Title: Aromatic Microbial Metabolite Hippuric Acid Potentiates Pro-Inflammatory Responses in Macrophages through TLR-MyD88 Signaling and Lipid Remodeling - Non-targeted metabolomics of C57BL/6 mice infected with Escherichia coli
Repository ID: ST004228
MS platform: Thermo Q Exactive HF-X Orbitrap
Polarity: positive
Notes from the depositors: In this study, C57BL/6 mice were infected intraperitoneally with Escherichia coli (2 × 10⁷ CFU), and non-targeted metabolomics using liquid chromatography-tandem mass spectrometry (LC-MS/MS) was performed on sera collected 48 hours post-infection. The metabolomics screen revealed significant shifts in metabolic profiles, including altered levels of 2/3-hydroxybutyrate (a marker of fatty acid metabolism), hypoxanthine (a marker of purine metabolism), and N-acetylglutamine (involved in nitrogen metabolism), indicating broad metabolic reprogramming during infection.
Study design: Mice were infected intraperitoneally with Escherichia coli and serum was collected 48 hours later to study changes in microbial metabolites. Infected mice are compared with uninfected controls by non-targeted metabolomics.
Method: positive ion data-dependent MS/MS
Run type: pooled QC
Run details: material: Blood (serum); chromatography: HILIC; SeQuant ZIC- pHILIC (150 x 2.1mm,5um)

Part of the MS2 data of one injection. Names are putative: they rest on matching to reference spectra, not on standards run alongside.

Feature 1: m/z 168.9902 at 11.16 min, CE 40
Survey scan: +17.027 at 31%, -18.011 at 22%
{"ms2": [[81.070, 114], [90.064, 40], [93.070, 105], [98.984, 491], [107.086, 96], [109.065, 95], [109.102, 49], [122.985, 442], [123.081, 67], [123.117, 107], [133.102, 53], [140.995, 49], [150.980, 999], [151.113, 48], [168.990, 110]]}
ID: Composition C3H6O6P+; not identified further. Another ion of the same compound would help confirm this.
Assigned peaks: 98.984: H4O4P+ (loss of C3H2O2) | 122.985: C2H4O4P+ (loss of CH2O2) | 140.995: C2H6O5P+ (loss of CO) | 150.980: C3H4O5P+ (loss of H2O) | 168.990: C3H6O6P+ (precursor)

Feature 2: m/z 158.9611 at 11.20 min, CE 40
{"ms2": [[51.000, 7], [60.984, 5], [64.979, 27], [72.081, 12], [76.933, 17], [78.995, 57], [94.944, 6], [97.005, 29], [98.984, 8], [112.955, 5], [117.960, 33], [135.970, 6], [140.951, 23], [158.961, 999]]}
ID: Composition CH5O5P2+; not identified further. Another ion of the same compound would help confirm this.
Assigned peaks: 112.955: H3O3P2+ (loss of CH2O2) | 140.951: CH3O4P2+ (loss of H2O) | 158.961: CH5O5P2+ (precursor)

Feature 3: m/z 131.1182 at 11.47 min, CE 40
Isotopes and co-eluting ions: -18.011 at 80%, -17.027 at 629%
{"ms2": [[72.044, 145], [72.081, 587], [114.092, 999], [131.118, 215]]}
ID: Best structure, with high confidence: N-acetylputrescine, CC(=O)NCCCCN (C6H14N2O, [M+H]+). Likely class: Carboximidic acids and derivatives.
Structure candidates for C6H14N2O [M+H]+, most likely first: N-acetylputrescine, CC(=O)NCCCCN (1.00) | something else (0.00)
Assigned peaks: 72.044: C3H6NO+ (loss of C3H9N) | 72.081: C4H10N+ from *CCCCN | 114.092: C6H12NO+ (loss of NH3) | 131.118: C6H15N2O+ (precursor)

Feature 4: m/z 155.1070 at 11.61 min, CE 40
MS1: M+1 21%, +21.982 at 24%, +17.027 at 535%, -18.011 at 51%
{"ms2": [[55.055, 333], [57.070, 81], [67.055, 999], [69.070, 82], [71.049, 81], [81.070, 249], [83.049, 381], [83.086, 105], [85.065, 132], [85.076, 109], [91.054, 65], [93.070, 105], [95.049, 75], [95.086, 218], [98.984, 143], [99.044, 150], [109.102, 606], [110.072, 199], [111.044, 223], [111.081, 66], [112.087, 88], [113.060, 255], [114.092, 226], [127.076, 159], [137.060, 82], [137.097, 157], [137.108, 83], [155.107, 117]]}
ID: Composition C9H15O2+; not identified further.
Assigned peaks: 55.055: C4H7+ (loss of C5H8O2) | 57.070: C4H9+ (loss of C5H6O2) | 67.055: C5H7+ (loss of C4H8O2) | 69.070: C5H9+ (loss of C4H6O2) | 71.049: C4H7O+ (loss of C5H8O) | 81.070: C6H9+ (loss of C3H6O2) | 83.049: C5H7O+ (loss of C4H8O) | 83.086: C6H11+ (loss of C3H4O2) | 85.065: C5H9O+ (loss of C4H6O) | 91.054: C7H7+ (loss of C2H8O2) | 93.070: C7H9+ (loss of C2H6O2) | 95.049: C6H7O+ (loss of C3H8O) | 95.086: C7H11+ (loss of C2H4O2) | 99.044: C5H7O2+ (loss of C4H8) | 109.102: C8H13+ (loss of CH2O2) | 111.044: C6H7O2+ (loss of C3H8) | 111.081: C7H11O+ (loss of C2H4O) | 113.060: C6H9O2+ (loss of C3H6) | 127.076: C7H11O2+ (loss of C2H4) | 137.097: C9H13O+ (loss of H2O) | 155.107: C9H15O2+ (precursor)

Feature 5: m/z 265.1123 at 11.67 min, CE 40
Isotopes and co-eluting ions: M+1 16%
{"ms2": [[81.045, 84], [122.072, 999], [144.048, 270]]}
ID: Composition C12H17N4OS+; not identified further. Likely class: Diazines.
Assigned peaks: 81.045: C4H5N2+ (loss of C8H12N2OS) | 122.072: C6H8N3+ (loss of C6H9NOS) | 144.048: C6H10NOS+ (loss of C6H7N3)

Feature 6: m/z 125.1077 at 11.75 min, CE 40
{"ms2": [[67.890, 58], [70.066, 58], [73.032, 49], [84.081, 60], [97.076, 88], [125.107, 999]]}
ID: Composition C7H13N2+; not identified further.
Assigned peaks: 70.066: C4H8N+ (loss of C3H5N) | 84.081: C5H10N+ (loss of C2H3N) | 97.076: C5H9N2+ (loss of C2H4) | 125.107: C7H13N2+ (precursor)

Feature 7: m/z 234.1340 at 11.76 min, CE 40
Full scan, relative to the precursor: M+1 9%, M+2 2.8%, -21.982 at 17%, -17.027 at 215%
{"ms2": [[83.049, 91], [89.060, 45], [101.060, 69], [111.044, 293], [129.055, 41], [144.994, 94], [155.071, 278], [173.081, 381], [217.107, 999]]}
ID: Composition C10H20NO5+; not identified further.
Assigned peaks: 83.049: C5H7O+ (loss of C5H13NO4) | 89.060: C4H9O2+ (loss of C6H11NO3) | 101.060: C5H9O2+ (loss of C5H11NO3) | 111.044: C6H7O2+ (loss of C4H13NO3) | 129.055: C6H9O3+ (loss of C4H11NO2) | 155.071: C8H11O3+ (loss of C2H9NO2) | 173.081: C8H13O4+ (loss of C2H7NO) | 217.107: C10H17O5+ (loss of NH3)

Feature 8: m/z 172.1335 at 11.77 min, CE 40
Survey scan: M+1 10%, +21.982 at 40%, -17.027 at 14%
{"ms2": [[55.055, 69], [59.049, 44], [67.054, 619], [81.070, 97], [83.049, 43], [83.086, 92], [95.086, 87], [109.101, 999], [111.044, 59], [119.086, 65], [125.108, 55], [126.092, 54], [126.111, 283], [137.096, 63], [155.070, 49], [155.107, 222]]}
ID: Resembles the [M+H]+ spectrum of FA 9:2 (m/z 155.1067); the precursor differs by +H3N. 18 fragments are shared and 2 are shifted. That gives C9H18NO2+. Suggests ammonia added, most simply the ammonium adduct of the same compound. The link is tentative.
Assigned peaks: 55.055: C4H7+ (loss of C5H11NO2) | 59.049: C3H7O+ (loss of C6H11NO) | 67.054: C5H7+ (loss of C4H11NO2) | 81.070: C6H9+ (loss of C3H9NO2) | 83.086: C6H11+ (loss of C3H7NO2) | 95.086: C7H11+ (loss of C2H7NO2) | 109.101: C8H13+ (loss of CH5NO2) | 119.086: C9H11+ (loss of 2 H2O + NH3) | 126.092: C7H12NO+ (loss of C2H6O) | 137.096: C9H13O+ (loss of H2O + NH3) | 155.107: C9H15O2+ (loss of NH3)

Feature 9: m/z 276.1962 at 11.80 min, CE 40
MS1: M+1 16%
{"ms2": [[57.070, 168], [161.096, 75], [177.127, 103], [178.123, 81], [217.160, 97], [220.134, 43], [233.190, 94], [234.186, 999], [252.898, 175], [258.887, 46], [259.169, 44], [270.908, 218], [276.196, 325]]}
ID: Composition C17H26NO2+; not identified further.
Structure candidates for C17H25NO2 [M+H]+, most likely first: CC(C)(C)c1cc(C2CC(=O)N2)cc(C(C)(C)C)c1O (in silico) (0.10) | 3-(3,5-ditert-butyl-2-hydroxyphenyl)prop-2-enamide, CC(C)(C)c1cc(C=CC(N)=O)c(O)c(C(C)(C)C)c1 (0.03) | something else (0.87)
Assigned peaks: 57.070: C4H9+ | 161.096: C11H13O+ (loss of C6H13NO) | 177.127: C12H17O+ (loss of C5H9NO) | 178.123: C11H16NO+ (loss of C6H10O) | 217.160: C15H21O+ (loss of C2H5NO) | 220.134: C13H18NO2+ (loss of C4H8) | 233.190: C16H25O+ (loss of HNCO) | 234.186: C15H24NO+ (loss of C2H2O) | 259.169: C17H23O2+ (loss of NH3) | 276.196: C17H26NO2+ (precursor)

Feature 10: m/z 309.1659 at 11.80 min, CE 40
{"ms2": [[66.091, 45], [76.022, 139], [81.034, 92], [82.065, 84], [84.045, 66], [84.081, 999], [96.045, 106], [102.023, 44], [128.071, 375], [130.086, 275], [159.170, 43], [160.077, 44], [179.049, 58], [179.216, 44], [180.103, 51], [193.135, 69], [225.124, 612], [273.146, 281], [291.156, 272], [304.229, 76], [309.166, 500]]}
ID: Level 3: C12H24N2O7 | [M+H]+ | fructosyl-lysine or isomer | NC(CCCCNCC(=O)C(O)C(O)C(O)CO)C(=O)O. Class: Organic acids and derivatives > Carboxylic acids and derivatives.
Assigned peaks: 81.034: C5H5O+ | 82.065: C5H8N+ | 84.081: C5H10N+ | 96.045: C5H6NO+ | 128.071: C6H10NO2+ (loss of C6H15NO5) | 130.086: C6H12NO2+ (loss of C6H13NO5) | 180.103: C10H14NO2+ (loss of C2H11NO5) | 225.124: C11H17N2O3+ (loss of CH8O4) | 273.146: C12H21N2O5+ (loss of 2 H2O) | 291.156: C12H23N2O6+ (loss of H2O) | 309.166: C12H25N2O7+ (precursor)

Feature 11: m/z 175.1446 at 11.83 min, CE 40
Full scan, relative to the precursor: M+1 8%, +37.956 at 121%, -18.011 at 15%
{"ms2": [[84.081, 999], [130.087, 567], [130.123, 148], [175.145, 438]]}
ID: Likely formula C8H18N2O2 ([M+H]+, ion C8H19N2O2+). Likely class: Carboxylic acids and derivatives.
Structure candidates for C8H18N2O2 [M+H]+, most likely first: N6,N6-Dimethyllysine, CN(C)CCCCC(N)C(=O)O (0.38) | 2-amino-6-(ethylamino)hexanoic acid, CCNCCCCC(N)C(=O)O (0.05) | something else (0.57)
Assigned peaks: 84.081: C5H10N+ (loss of C3H9NO2) | 130.087: C6H12NO2+ (loss of C2H7N) | 130.123: C7H16NO+ (loss of CH3NO) | 175.145: C8H19N2O2+ (precursor)

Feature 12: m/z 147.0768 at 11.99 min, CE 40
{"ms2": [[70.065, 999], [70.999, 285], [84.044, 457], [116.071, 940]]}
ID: Composition C5H11N2O3+; not identified further.
Assigned peaks: 70.065: C4H8N+ (loss of CH3NO3) | 84.044: C4H6NO+ (loss of CH5NO2)

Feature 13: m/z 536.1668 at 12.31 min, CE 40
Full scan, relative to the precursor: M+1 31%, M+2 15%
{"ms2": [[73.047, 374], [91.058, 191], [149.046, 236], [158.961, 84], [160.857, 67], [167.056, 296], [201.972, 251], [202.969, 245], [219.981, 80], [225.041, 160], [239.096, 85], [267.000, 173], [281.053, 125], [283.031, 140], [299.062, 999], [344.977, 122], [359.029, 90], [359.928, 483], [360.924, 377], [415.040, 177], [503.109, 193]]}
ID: No annotation.

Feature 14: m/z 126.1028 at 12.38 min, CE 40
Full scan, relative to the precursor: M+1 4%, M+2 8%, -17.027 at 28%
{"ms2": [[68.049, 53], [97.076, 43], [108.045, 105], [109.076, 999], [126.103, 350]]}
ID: Composition C6H12N3+; not identified further. Likely class: Organonitrogen compounds.
Assigned peaks: 68.049: C4H6N+ (loss of C2H6N2) | 97.076: C5H9N2+ (loss of CH3N) | 109.076: C6H9N2+ (loss of NH3) | 126.103: C6H12N3+ (precursor)

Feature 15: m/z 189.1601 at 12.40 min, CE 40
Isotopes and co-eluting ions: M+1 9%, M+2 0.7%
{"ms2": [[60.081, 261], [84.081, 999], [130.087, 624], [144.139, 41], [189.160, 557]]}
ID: Composition C9H21N2O2+; not identified further. Likely class: Carboxylic acids and derivatives.
Assigned peaks: 60.081: C3H10N+ (loss of C6H11NO2) | 84.081: C5H10N+ (loss of C4H11NO2) | 130.087: C6H12NO2+ (loss of C3H9N) | 144.139: C8H18NO+ (loss of CH3NO) | 189.160: C9H21N2O2+ (precursor)

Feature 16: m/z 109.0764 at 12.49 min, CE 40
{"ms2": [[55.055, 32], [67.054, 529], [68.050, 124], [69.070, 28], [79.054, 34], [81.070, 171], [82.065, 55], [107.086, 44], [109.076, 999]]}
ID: Composition C6H9N2+; not identified further. Likely class: Diazines.
Assigned peaks: 55.055: C4H7+ (loss of C2H2N2) | 67.054: C5H7+ (loss of CH2N2) | 68.050: C4H6N+ (loss of C2H3N) | 69.070: C5H9+ (loss of CN2) | 82.065: C5H8N+ (loss of HCN) | 109.076: C6H9N2+ (precursor)

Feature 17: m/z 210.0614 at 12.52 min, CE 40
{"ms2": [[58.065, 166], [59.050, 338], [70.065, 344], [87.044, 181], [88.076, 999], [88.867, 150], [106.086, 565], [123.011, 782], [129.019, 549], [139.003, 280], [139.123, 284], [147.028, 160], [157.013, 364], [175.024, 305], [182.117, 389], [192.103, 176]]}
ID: Composition C6H12NO7+; not identified further. Likely class: Carboxylic acids and derivatives.
Assigned peaks: 59.050: C3H7O+ (loss of C3H5NO6) | 87.044: C4H7O2+ (loss of C2H5NO5) | 129.019: C5H5O4+ (loss of CH7NO3) | 157.013: C6H5O5+ (loss of 2 H2O + NH3) | 175.024: C6H7O6+ (loss of H2O + NH3)

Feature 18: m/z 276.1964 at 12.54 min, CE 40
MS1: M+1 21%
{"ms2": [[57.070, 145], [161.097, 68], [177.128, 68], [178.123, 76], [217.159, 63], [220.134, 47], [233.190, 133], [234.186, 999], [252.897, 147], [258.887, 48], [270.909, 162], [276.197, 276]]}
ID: Composition C17H26NO2+; not identified further.
Structure candidates for C17H25NO2 [M+H]+, most likely first: CC(C)(C)c1cc(C2CC(=O)N2)cc(C(C)(C)C)c1O (in silico) (0.10) | 3-(3,5-ditert-butyl-2-hydroxyphenyl)prop-2-enamide, CC(C)(C)c1cc(C=CC(N)=O)c(O)c(C(C)(C)C)c1 (0.03) | something else (0.87)
Assigned peaks: 57.070: C4H9+ | 161.097: C11H13O+ (loss of C6H13NO) | 177.128: C12H17O+ (loss of C5H9NO) | 178.123: C11H16NO+ (loss of C6H10O) | 217.159: C15H21O+ (loss of C2H5NO) | 220.134: C13H18NO2+ (loss of C4H8) | 233.190: C16H25O+ (loss of HNCO) | 234.186: C15H24NO+ (loss of C2H2O) | 276.197: C17H26NO2+ (precursor)

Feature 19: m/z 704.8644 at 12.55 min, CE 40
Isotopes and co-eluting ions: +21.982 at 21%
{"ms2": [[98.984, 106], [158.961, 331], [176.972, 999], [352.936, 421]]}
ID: Not annotated.

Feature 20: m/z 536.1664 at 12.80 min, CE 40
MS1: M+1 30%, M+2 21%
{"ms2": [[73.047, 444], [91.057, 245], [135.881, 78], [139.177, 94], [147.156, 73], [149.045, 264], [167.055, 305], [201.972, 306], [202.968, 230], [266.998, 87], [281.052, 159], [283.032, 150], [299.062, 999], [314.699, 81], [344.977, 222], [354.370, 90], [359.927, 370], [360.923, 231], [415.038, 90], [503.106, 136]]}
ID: No confident match or formula.

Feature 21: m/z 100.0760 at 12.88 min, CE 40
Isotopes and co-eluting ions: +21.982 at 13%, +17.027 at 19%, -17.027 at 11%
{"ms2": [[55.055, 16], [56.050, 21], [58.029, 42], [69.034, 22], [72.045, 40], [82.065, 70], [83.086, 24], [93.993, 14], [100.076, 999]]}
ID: Composition C5H10NO+; not identified further.
Assigned peaks: 55.055: C4H7+ (loss of CH3NO) | 56.050: C3H6N+ (loss of C2H4O) | 58.029: C2H4NO+ (loss of C3H6) | 69.034: C4H5O+ (loss of CH5N) | 72.045: C3H6NO+ (loss of C2H4) | 82.065: C5H8N+ (loss of H2O) | 100.076: C5H10NO+ (precursor)

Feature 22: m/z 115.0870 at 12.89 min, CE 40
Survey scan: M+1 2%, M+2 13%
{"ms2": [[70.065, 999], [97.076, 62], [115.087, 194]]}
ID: Likely formula C5H10N2O ([M+H]+, ion C5H11N2O+). Likely class: Carboxylic acids and derivatives.
Structure candidates, most likely first: 3-aminopiperidin-2-one, NC1CCCNC1=O as [M+H]+ (0.37) | prolinamide, NC(=O)C1CCCN1 as [M+H]+ (0.06) | Ornithine, NCCCC(N)C(=O)O as [M+H-H2O]+ (0.05) | something else (0.52)
Assigned peaks: 70.065: C4H8N+ (loss of CH3NO) | 97.076: C5H9N2+ (loss of H2O) | 115.087: C5H11N2O+ (precursor)
